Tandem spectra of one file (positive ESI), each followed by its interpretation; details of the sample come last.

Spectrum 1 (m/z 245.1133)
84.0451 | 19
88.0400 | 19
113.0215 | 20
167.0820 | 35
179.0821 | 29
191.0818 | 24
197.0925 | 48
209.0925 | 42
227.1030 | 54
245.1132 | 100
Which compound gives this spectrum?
The ion is C10H17N2O5+. Retention 3.1 min.
Peak formulas, by exact mass: 245.1132 C10H17N2O5+ precursor | 227.1030 C10H15N2O4+ (H2O lost) | 209.0925 C10H13N2O3+ (2 H2O lost) | 197.0925 C9H13N2O3+ (CH4O2 lost) | 191.0818 C10H11N2O2+ (3 H2O lost) | 179.0821 C9H11N2O2+ (CH6O3 lost) | 167.0820 C8H11N2O2+ (C2H6O3 lost) | 88.0400 C3H6NO2+ (C7H11NO3 lost) | 84.0451 C4H6NO+ (C6H11NO4 lost)

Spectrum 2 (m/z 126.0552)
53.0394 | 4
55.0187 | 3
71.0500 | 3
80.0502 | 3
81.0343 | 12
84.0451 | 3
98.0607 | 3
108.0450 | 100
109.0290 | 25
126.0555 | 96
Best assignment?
The ion is C6H8NO2+. Possibly formed in the source. Retention 3.2 min.
Peak formulas, by exact mass: 126.0555 C6H8NO2+ precursor | 109.0290 C6H5O2+ (NH3 lost) | 108.0450 C6H6NO+ (H2O lost) | 81.0343 C5H5O+ (CH3NO lost) | 53.0394 C4H5+ (C2H3NO2 lost)

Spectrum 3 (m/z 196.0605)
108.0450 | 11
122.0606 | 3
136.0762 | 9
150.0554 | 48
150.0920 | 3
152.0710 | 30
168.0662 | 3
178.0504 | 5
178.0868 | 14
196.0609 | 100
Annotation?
The ion is C9H10NO4+. Retention 3.3 min.
Peak formulas, by exact mass: 196.0609 C9H10NO4+ precursor | 178.0504 C9H8NO3+ (H2O lost) | 168.0662 C8H10NO3+ (CO lost) | 152.0710 C8H10NO2+ (CO2 lost) | 150.0554 C8H8NO2+ (CH2O2 lost) | 122.0606 C7H8NO+ (C2H2O3 lost) | 108.0450 C6H6NO+ (C3H4O3 lost)

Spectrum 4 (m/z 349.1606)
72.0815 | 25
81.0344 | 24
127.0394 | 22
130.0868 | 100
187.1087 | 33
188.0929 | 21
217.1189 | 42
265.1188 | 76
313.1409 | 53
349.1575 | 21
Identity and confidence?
Ion C14H25N2O8+, likely [M+H]+ of C14H24N2O8; structure open. Retention 3.1 min.
Peak formulas, by exact mass: 313.1409 C14H21N2O6+ (2 H2O lost) | 265.1188 C13H17N2O4+ (CH8O4 lost) | 217.1189 C9H17N2O4+ (C5H8O4 lost) | 188.0929 C8H14NO4+ (C6H11NO4 lost) | 187.1087 C8H15N2O3+ (C6H10O5 lost) | 130.0868 C6H12NO2+ | 127.0394 C6H7O3+ | 81.0344 C5H5O+ | 72.0815 C4H10N+

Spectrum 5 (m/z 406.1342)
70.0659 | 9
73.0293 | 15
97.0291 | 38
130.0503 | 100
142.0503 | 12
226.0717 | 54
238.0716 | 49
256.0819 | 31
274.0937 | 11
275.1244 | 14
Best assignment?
The ion is C16H24NO11+. Retention 3.2 min.
Peak formulas, by exact mass: 274.0937 C11H16NO7+ (C5H8O4 lost) | 256.0819 C11H14NO6+ (C5H10O5 lost) | 238.0716 C11H12NO5+ (C5H12O6 lost) | 226.0717 C10H12NO5+ (C6H12O6 lost) | 142.0503 C6H8NO3+ | 130.0503 C5H8NO3+ | 97.0291 C5H5O2+ | 73.0293 C3H5O2+ | 70.0659 C4H8N+

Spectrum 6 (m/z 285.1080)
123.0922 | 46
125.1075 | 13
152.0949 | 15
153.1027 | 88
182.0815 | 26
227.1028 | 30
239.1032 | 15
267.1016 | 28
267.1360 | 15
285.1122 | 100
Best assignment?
The ion is C12H17N2O6+. Retention 3.4 min.
Peak formulas, by exact mass: 285.1122 C12H17N2O6+ precursor | 239.1032 C11H15N2O4+ (CH2O2 lost) | 227.1028 C10H15N2O4+ (C2H2O2 lost) | 182.0815 C9H12NO3+ (C3H5NO3 lost) | 153.1027 C8H13N2O+ (C4H4O5 lost) | 152.0949 C8H12N2O+• | 125.1075 C7H13N2+ (C5H4O6 lost) | 123.0922 C7H11N2+ (C5H6O6 lost)

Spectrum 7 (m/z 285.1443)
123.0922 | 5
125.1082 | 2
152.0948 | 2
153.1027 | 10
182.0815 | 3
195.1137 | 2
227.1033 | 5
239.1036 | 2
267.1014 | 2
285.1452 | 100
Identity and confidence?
The ion is C13H21N2O5+. Retention 3.4 min.
Peak formulas, by exact mass: 285.1452 C13H21N2O5+ precursor | 239.1036 C11H15N2O4+ (C2H6O lost) | 227.1033 C10H15N2O4+ (C3H6O lost) | 195.1137 C10H15N2O2+ (C3H6O3 lost) | 182.0815 C9H12NO3+ (C4H9NO2 lost) | 153.1027 C8H13N2O+ (C5H8O4 lost) | 152.0948 C8H12N2O+• | 125.1082 C7H13N2+ (C6H8O5 lost) | 123.0922 C7H11N2+ (C6H10O5 lost)

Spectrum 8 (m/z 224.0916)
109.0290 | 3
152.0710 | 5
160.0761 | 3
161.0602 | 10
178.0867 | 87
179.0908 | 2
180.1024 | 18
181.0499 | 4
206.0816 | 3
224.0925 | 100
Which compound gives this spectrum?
The ion is C11H14NO4+. Retention 3.4 min.
Peak formulas, by exact mass: 224.0925 C11H14NO4+ precursor | 181.0499 C9H9O4+ (C2H5N lost) | 180.1024 C10H14NO2+ (CO2 lost) | 178.0867 C10H12NO2+ (CH2O2 lost) | 161.0602 C10H9O2+ (CH5NO2 lost) | 152.0710 C8H10NO2+ (C3H4O2 lost)

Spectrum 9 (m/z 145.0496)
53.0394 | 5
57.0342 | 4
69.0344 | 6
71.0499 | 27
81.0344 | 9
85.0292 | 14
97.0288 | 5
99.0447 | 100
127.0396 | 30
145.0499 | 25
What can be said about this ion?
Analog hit: Monomethyl glutaric acid | COC(=O)CCCC(=O)O | [M+H-H2O]+ | delta +15.9949 | +O. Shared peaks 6, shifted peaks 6. That gives C6H9O4+. Suggests an extra oxygen (hydroxylated or oxidized form). The link is tentative. Retention 3.2 min.
Peak formulas, by exact mass: 145.0499 C6H9O4+ precursor | 127.0396 C6H7O3+ (H2O lost) | 99.0447 C5H7O2+ (CH2O2 lost) | 97.0288 C5H5O2+ (CH4O2 lost) | 85.0292 C4H5O2+ (C2H4O2 lost) | 81.0344 C5H5O+ (CH2O2 + H2O lost) | 71.0499 C4H7O+ (C2H2O3 lost) | 69.0344 C4H5O+ (C2H4O3 lost) | 57.0342 C3H5O+ (C3H4O3 lost) | 53.0394 C4H5+ (C2H4O4 lost)

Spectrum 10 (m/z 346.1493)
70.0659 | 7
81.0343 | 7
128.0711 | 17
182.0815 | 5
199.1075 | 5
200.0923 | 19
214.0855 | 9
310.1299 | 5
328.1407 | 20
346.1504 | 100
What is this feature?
Best ion formula, uncertain: C15H24NO8+. Retention 3.3 min.
Peak formulas, by exact mass: 346.1504 C15H24NO8+ precursor | 328.1407 C15H22NO7+ (H2O lost) | 310.1299 C15H20NO6+ (2 H2O lost) | 214.0855 C10H14O5+• | 200.0923 C9H14NO4+ (C6H10O4 lost) | 182.0815 C9H12NO3+ (C6H12O5 lost) | 128.0711 C6H10NO2+ | 81.0343 C5H5O+ | 70.0659 C4H8N+

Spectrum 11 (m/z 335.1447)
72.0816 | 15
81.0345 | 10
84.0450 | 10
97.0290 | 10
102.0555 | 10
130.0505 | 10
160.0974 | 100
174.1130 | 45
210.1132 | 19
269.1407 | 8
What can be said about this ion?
Best ion formula, uncertain: C13H23N2O8+. Retention 3.1 min.
Peak formulas, by exact mass: 210.1132 C11H16NO3+ (C2H7NO5 lost) | 174.1130 C8H16NO3+ (C5H7NO5 lost) | 160.0974 C7H14NO3+ (C6H9NO5 lost) | 130.0505 C5H8NO3+ | 102.0555 C4H8NO2+ | 97.0290 C5H5O2+ | 84.0450 C4H6NO+ | 81.0345 C5H5O+ | 72.0816 C4H10N+

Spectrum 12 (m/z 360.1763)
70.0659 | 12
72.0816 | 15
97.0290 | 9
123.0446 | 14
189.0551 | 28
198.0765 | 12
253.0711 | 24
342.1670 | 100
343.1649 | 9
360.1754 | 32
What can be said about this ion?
Best formula C15H25N3O7 as [M+H]+; not identified further. Retention 3.3 min.
Peak formulas, by exact mass: 360.1754 C15H26N3O7+ precursor | 342.1670 C15H24N3O6+ (H2O lost) | 253.0711 C12H13O6+ (C3H13N3O lost) | 198.0765 C9H12NO4+ (C6H14N2O3 lost) | 189.0551 C11H9O3+ (C4H17N3O4 lost) | 123.0446 C7H7O2+ | 97.0290 C5H5O2+ | 72.0816 C4H10N+ | 70.0659 C4H8N+

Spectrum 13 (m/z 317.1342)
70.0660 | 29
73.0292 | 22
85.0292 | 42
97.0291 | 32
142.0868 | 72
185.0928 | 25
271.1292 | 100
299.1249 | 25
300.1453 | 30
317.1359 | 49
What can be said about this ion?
The ion is C13H21N2O7+. Retention 3.3 min.
Peak formulas, by exact mass: 317.1359 C13H21N2O7+ precursor | 299.1249 C13H19N2O6+ (H2O lost) | 271.1292 C12H19N2O5+ (CH2O2 lost) | 185.0928 C8H13N2O3+ (C5H8O4 lost) | 142.0868 C7H12NO2+ (C6H9NO5 lost) | 97.0291 C5H5O2+ | 85.0292 C4H5O2+ | 73.0292 C3H5O2+ | 70.0660 C4H8N+

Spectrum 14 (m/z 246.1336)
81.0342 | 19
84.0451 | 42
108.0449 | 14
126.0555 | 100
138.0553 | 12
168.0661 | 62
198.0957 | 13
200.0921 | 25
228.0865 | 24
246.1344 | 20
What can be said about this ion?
The ion is C11H20NO5+. Retention 3.2 min.
Peak formulas, by exact mass: 246.1344 C11H20NO5+ precursor | 200.0921 C9H14NO4+ (C2H6O lost) | 168.0661 C8H10NO3+ (C3H10O2 lost) | 126.0555 C6H8NO2+ (C5H12O3 lost) | 108.0449 C6H6NO+ (C5H14O4 lost) | 84.0451 C4H6NO+ (C7H14O4 lost) | 81.0342 C5H5O+ (C6H15NO4 lost)

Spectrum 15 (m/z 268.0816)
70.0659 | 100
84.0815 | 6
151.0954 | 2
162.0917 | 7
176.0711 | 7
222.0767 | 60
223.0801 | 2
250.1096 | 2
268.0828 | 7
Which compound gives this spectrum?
The ion is C12H14NO6+. Retention 3.2 min.
Peak formulas, by exact mass: 268.0828 C12H14NO6+ precursor | 222.0767 C11H12NO4+ (CH2O2 lost) | 176.0711 C10H10NO2+ (C2H4O4 lost) | 162.0917 C10H12NO+ (C2H2O5 lost) | 84.0815 C5H10N+ (C7H4O6 lost) | 70.0659 C4H8N+ (C8H6O6 lost)

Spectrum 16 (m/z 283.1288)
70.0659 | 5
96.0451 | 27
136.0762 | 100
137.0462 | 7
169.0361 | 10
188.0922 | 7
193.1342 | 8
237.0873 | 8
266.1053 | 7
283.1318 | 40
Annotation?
The ion is C13H19N2O5+. Retention 3.4 min.
Peak formulas, by exact mass: 283.1318 C13H19N2O5+ precursor | 237.0873 C11H13N2O4+ (C2H6O lost) | 193.1342 C11H17N2O+ (C2H2O4 lost) | 188.0922 C8H14NO4+ (C5H5NO lost) | 136.0762 C8H10NO+ (C5H9NO4 lost) | 96.0451 C5H6NO+ (C8H13NO4 lost) | 70.0659 C4H8N+

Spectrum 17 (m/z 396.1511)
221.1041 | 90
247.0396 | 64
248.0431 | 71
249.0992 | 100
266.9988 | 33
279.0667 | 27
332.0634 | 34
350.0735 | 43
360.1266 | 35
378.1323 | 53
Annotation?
Ion C16H22N5O7+, likely [M+H]+ of C16H21N5O7; structure open. Retention 3.2 min.
Peak formulas, by exact mass: 249.0992 C11H13N4O3+ (C5H9NO4 lost) | 248.0431 C9H6N5O4+ (C7H16O3 lost) | 221.1041 C10H13N4O2+ (C6H9NO5 lost)

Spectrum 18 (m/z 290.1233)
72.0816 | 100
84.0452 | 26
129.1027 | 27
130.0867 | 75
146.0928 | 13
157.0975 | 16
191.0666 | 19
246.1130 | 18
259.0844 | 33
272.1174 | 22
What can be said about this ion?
The ion is C12H20NO7+. Retention 3.1 min.
Peak formulas, by exact mass: 130.0867 C6H12NO2+ (C6H8O5 lost) | 84.0452 C4H6NO+ | 72.0816 C4H10N+

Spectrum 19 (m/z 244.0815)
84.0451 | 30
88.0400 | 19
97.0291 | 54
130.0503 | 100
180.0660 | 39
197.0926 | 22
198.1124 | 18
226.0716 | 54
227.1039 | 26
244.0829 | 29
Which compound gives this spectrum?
Ion C10H14NO6+, likely [M+H]+ of C10H13NO6; structure open. Retention 3.2 min.
Peak formulas, by exact mass: 244.0829 C10H14NO6+ precursor | 226.0716 C10H12NO5+ (H2O lost) | 180.0660 C9H10NO3+ (CH2O2 + H2O lost) | 130.0503 C5H8NO3+ (C5H6O3 lost) | 97.0291 C5H5O2+ (C5H9NO4 lost) | 88.0400 C3H6NO2+ (C7H8O4 lost) | 84.0451 C4H6NO+ (C6H8O5 lost)

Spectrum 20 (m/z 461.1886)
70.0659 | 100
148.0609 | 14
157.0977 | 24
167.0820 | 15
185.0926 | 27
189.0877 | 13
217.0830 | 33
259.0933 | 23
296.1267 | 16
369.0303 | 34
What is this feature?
Ion C18H29N4O10+, likely [M+H]+ of C18H28N4O10; structure open. Retention 3.2 min.
Peak formulas, by exact mass: 296.1267 C15H20O6+• | 259.0933 C10H15N2O6+ | 217.0830 C8H13N2O5+ | 189.0877 C7H13N2O4+ | 185.0926 C8H13N2O3+ | 167.0820 C8H11N2O2+ | 157.0977 C7H13N2O2+ | 148.0609 C5H10NO4+ | 70.0659 C4H8N+

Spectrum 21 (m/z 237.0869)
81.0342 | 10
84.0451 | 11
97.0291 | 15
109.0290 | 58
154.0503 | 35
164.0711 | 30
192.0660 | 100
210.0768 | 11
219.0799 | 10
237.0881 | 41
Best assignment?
The ion is C11H13N2O4+. Retention 3.3 min.
Peak formulas, by exact mass: 237.0881 C11H13N2O4+ precursor | 210.0768 C10H12NO4+ (HCN lost) | 192.0660 C10H10NO3+ (CH3NO lost) | 164.0711 C9H10NO2+ (C2H3NO2 lost) | 154.0503 C7H8NO3+ (C4H5NO lost) | 109.0290 C6H5O2+ (C5H8N2O2 lost) | 97.0291 C5H5O2+ (C6H8N2O2 lost) | 84.0451 C4H6NO+ (C7H7NO3 lost) | 81.0342 C5H5O+ (C6H8N2O3 lost)

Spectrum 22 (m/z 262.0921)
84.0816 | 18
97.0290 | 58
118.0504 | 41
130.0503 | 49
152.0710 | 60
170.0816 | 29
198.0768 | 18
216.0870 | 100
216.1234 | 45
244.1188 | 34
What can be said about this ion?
The ion is C10H16NO7+. Retention 3.3 min.
Peak formulas, by exact mass: 216.0870 C9H14NO5+ (CH2O2 lost) | 198.0768 C9H12NO4+ (CH2O2 + H2O lost) | 170.0816 C8H12NO3+ (C2H4O4 lost) | 152.0710 C8H10NO2+ (C2H6O5 lost) | 130.0503 C5H8NO3+ (C5H8O4 lost) | 118.0504 C4H8NO3+ (C6H8O4 lost) | 97.0290 C5H5O2+ (C5H11NO5 lost) | 84.0816 C5H10N+ (C5H6O7 lost)

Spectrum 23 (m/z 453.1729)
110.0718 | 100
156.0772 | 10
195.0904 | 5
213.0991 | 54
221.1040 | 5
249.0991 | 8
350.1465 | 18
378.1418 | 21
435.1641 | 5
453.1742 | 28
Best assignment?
Ion C18H25N6O8+, likely [M+H]+ of C18H24N6O8; structure open. Retention 3.2 min.
Peak formulas, by exact mass: 453.1742 C18H25N6O8+ precursor | 435.1641 C18H23N6O7+ (H2O lost) | 378.1418 C16H20N5O6+ (C2H5NO2 lost) | 350.1465 C15H20N5O5+ (C3H5NO3 lost) | 249.0991 C11H13N4O3+ | 221.1040 C10H13N4O2+ | 213.0991 C8H13N4O3+ | 156.0772 C6H10N3O2+ | 110.0718 C5H8N3+
Candidates, with the chance of each: O=C(O)CCC(NC(=O)C1CCC(=O)N1)C(=O)NC(Cc1cnc[nH]1)C(=O)NCC(=O)O as [M+H]+ (in silico) (0.17) | NC(CCC(=O)O)C(=O)NC(CCC(=O)O)C(=O)NC(Cc1cnc[nH]1)C(=O)NCC(=O)O as [M+H-H2O]+ (in silico) (0.03) | something else (0.80)

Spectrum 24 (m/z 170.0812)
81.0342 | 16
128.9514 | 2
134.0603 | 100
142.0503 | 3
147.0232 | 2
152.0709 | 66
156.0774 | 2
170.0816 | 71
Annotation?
The ion is C8H12NO3+. Retention 3.3 min.
Peak formulas, by exact mass: 170.0816 C8H12NO3+ precursor | 152.0709 C8H10NO2+ (H2O lost) | 134.0603 C8H8NO+ (2 H2O lost) | 81.0342 C5H5O+ (C3H7NO2 lost)

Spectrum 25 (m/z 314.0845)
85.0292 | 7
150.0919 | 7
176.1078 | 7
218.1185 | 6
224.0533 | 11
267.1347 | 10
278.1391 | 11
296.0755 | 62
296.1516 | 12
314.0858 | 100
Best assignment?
The ion is C11H17NNaO8+. Another ion of the same compound would help confirm this. Retention 3.3 min.
Peak formulas, by exact mass: 314.0858 C11H17NNaO8+ precursor | 296.0755 C11H15NNaO7+ (H2O lost) | 224.0533 C8H11NNaO5+ (C3H6O3 lost) | 150.0919 C9H12NO+ (C2H5NaO7 lost) | 85.0292 C4H5O2+

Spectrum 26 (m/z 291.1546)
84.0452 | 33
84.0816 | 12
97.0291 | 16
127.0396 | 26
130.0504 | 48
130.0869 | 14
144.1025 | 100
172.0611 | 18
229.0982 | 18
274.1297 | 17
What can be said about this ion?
The ion is C12H23N2O6+. Retention 3.3 min.
Peak formulas, by exact mass: 274.1297 C12H20NO6+ (NH3 lost) | 172.0611 C7H10NO4+ (C5H13NO2 lost) | 144.1025 C7H14NO2+ (C5H9NO4 lost) | 130.0869 C6H12NO2+ (C6H11NO4 lost) | 130.0504 C5H8NO3+ (C7H15NO3 lost) | 127.0396 C6H7O3+ (C6H16N2O3 lost) | 97.0291 C5H5O2+ (C7H18N2O4 lost) | 84.0816 C5H10N+ | 84.0452 C4H6NO+

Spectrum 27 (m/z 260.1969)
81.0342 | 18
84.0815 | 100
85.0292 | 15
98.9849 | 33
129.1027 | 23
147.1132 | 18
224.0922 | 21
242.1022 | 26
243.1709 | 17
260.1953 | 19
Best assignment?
Ion C12H26N3O3+, likely [M+H]+ of C12H25N3O3; structure open. Retention 3.3 min.
Peak formulas, by exact mass: 260.1953 C12H26N3O3+ precursor | 243.1709 C12H23N2O3+ (NH3 lost) | 147.1132 C6H15N2O2+ (C6H11NO lost) | 129.1027 C6H13N2O+ (C6H13NO2 lost) | 85.0292 C4H5O2+ (C8H21N3O lost) | 84.0815 C5H10N+ (C7H16N2O3 lost) | 81.0342 C5H5O+ (C7H21N3O2 lost)

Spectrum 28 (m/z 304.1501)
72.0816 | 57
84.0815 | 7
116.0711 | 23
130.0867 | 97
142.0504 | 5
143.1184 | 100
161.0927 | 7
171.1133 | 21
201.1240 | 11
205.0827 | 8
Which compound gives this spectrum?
Ion C12H22N3O6+, likely [M+H]+ of C12H21N3O6; structure open. Retention 3.3 min.
Peak formulas, by exact mass: 205.0827 C7H13N2O5+ (C5H9NO lost) | 201.1240 C9H17N2O3+ (C3H5NO3 lost) | 171.1133 C8H15N2O2+ (C4H7NO4 lost) | 161.0927 C6H13N2O3+ (C6H9NO3 lost) | 143.1184 C7H15N2O+ (C5H7NO5 lost) | 142.0504 C6H8NO3+ (C6H14N2O3 lost) | 130.0867 C6H12NO2+ (C6H10N2O4 lost) | 116.0711 C5H10NO2+ (C7H12N2O4 lost) | 84.0815 C5H10N+ | 72.0816 C4H10N+

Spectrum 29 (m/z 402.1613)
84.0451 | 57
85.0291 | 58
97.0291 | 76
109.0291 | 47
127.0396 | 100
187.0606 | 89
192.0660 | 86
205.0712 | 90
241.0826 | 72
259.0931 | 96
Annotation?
The ion is C14H28NO12+. Retention 3.1 min.
Peak formulas, by exact mass: 205.0712 C8H13O6+ (C6H15NO6 lost) | 192.0660 C10H10NO3+ | 187.0606 C8H11O5+ | 127.0396 C6H7O3+ | 109.0291 C6H5O2+ | 97.0291 C5H5O2+ | 85.0291 C4H5O2+

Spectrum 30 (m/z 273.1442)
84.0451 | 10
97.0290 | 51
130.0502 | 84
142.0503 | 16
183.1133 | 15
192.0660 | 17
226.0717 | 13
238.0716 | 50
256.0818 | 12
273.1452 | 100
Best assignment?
The ion is C12H21N2O5+. Another ion of the same compound would help confirm this. Retention 3.4 min.
Peak formulas, by exact mass: 273.1452 C12H21N2O5+ precursor | 192.0660 C10H10NO3+ (C2H11NO2 lost) | 183.1133 C9H15N2O2+ (C3H6O3 lost) | 142.0503 C6H8NO3+ (C6H13NO2 lost) | 130.0502 C5H8NO3+ (C7H13NO2 lost) | 97.0290 C5H5O2+ (C7H16N2O3 lost) | 84.0451 C4H6NO+ (C8H15NO4 lost)

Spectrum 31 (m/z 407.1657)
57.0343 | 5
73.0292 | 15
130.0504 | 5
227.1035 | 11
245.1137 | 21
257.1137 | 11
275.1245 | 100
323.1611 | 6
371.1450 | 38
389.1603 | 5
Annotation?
Ion C16H27N2O10+, likely [M+H]+ of C16H26N2O10; structure open. Retention 3.1 min.
Peak formulas, by exact mass: 275.1245 C11H19N2O6+ (C5H8O4 lost) | 257.1137 C11H17N2O5+ (C5H10O5 lost) | 245.1137 C10H17N2O5+ (C6H10O5 lost) | 227.1035 C10H15N2O4+ (C6H12O6 lost) | 130.0504 C5H8NO3+ | 73.0292 C3H5O2+ | 57.0343 C3H5O+

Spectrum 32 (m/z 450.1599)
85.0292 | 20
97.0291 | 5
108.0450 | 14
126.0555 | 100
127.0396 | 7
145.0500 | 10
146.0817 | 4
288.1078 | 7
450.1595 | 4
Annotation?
The ion is C18H28NO12+. Retention 3.3 min.
Peak formulas, by exact mass: 450.1595 C18H28NO12+ precursor | 146.0817 C6H12NO3+ | 145.0500 C6H9O4+ | 127.0396 C6H7O3+ | 126.0555 C6H8NO2+ | 108.0450 C6H6NO+ | 97.0291 C5H5O2+ | 85.0292 C4H5O2+

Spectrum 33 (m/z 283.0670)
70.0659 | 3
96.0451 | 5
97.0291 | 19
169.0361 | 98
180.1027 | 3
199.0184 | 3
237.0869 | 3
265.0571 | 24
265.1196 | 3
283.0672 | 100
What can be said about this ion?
Ion C10H11N4O6+, likely [M+H]+ of C10H10N4O6; structure open. Retention 3.2 min.
Peak formulas, by exact mass: 283.0672 C10H11N4O6+ precursor | 265.0571 C10H9N4O5+ (H2O lost) | 169.0361 C5H5N4O3+ (C5H6O3 lost) | 97.0291 C5H5O2+ (C5H6N4O4 lost) | 96.0451 C5H6NO+ (C5H5N3O5 lost)

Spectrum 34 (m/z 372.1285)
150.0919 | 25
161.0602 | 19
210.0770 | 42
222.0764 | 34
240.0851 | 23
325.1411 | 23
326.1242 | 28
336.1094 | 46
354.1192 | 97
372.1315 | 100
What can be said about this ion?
Ion C16H22NO9+, likely [M+H]+ of C16H21NO9; structure open. Retention 3.1 min.
Peak formulas, by exact mass: 372.1315 C16H22NO9+ precursor | 354.1192 C16H20NO8+ (H2O lost) | 336.1094 C16H18NO7+ (2 H2O lost) | 326.1242 C15H20NO7+ (CH2O2 lost) | 222.0764 C11H12NO4+ (C5H10O5 lost) | 210.0770 C10H12NO4+ (C6H10O5 lost) | 161.0602 C10H9O2+ | 150.0919 C9H12NO+

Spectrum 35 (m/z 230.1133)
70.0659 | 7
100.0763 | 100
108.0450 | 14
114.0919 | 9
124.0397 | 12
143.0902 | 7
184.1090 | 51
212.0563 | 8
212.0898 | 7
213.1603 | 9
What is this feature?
The ion is C9H16N3O4+. Retention 3.4 min.
Peak formulas, by exact mass: 184.1090 C8H14N3O2+ (CH2O2 lost) | 124.0397 C6H6NO2+ (C3H10N2O2 lost) | 114.0919 C6H12NO+ (C3H4N2O3 lost) | 108.0450 C6H6NO+ (C3H10N2O3 lost) | 100.0763 C5H10NO+ (C4H6N2O3 lost) | 70.0659 C4H8N+ (C5H8N2O4 lost)

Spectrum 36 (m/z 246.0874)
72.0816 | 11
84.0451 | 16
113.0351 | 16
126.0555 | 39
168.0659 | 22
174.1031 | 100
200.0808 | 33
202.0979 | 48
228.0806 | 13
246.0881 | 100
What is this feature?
Best ion formula, uncertain: C12H12N3O3+. Retention 3.3 min.
Peak formulas, by exact mass: 246.0881 C12H12N3O3+ precursor | 202.0979 C11H12N3O+ (CO2 lost) | 174.1031 C10H12N3+ (C2O3 lost) | 168.0659 C8H10NO3+ (C4H2N2 lost) | 126.0555 C6H8NO2+ (C6H4N2O lost) | 113.0351 C4H5N2O2+ (C8H7NO lost) | 84.0451 C4H6NO+ (C8H6N2O2 lost)

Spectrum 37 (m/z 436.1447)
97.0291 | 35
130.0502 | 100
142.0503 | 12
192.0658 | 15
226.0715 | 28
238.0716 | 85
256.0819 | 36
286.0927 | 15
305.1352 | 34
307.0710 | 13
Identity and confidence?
The ion is C17H26NO12+. Retention 3.1 min.
Peak formulas, by exact mass: 307.0710 C14H13NO7+• | 286.0927 C12H16NO7+ (C5H10O5 lost) | 256.0819 C11H14NO6+ (C6H12O6 lost) | 238.0716 C11H12NO5+ (C6H14O7 lost) | 226.0715 C10H12NO5+ | 192.0658 C10H10NO3+ | 142.0503 C6H8NO3+ | 130.0502 C5H8NO3+ | 97.0291 C5H5O2+

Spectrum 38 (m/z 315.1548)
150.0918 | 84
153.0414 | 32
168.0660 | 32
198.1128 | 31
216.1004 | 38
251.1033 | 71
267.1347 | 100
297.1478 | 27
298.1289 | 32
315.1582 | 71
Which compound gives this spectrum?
Best ion formula, uncertain: C14H23N2O6+. Retention 3.4 min.
Peak formulas, by exact mass: 315.1582 C14H23N2O6+ precursor | 298.1289 C14H20NO6+ (NH3 lost) | 267.1347 C13H19N2O4+ (CH4O2 lost) | 251.1033 C12H15N2O4+ (C2H8O2 lost) | 198.1128 C10H16NO3+ (C4H7NO3 lost) | 168.0660 C8H10NO3+ (C6H13NO3 lost) | 150.0918 C9H12NO+ (C5H11NO5 lost)

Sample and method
Source given for the study: cereal vinegar sediment (food)
MS platform: Q Exactive HF-X
This injection: material: cereal vinegar sediment; extract: 80% methanol; method: positive mode, HSS T3, Q Exactive HF-X
Data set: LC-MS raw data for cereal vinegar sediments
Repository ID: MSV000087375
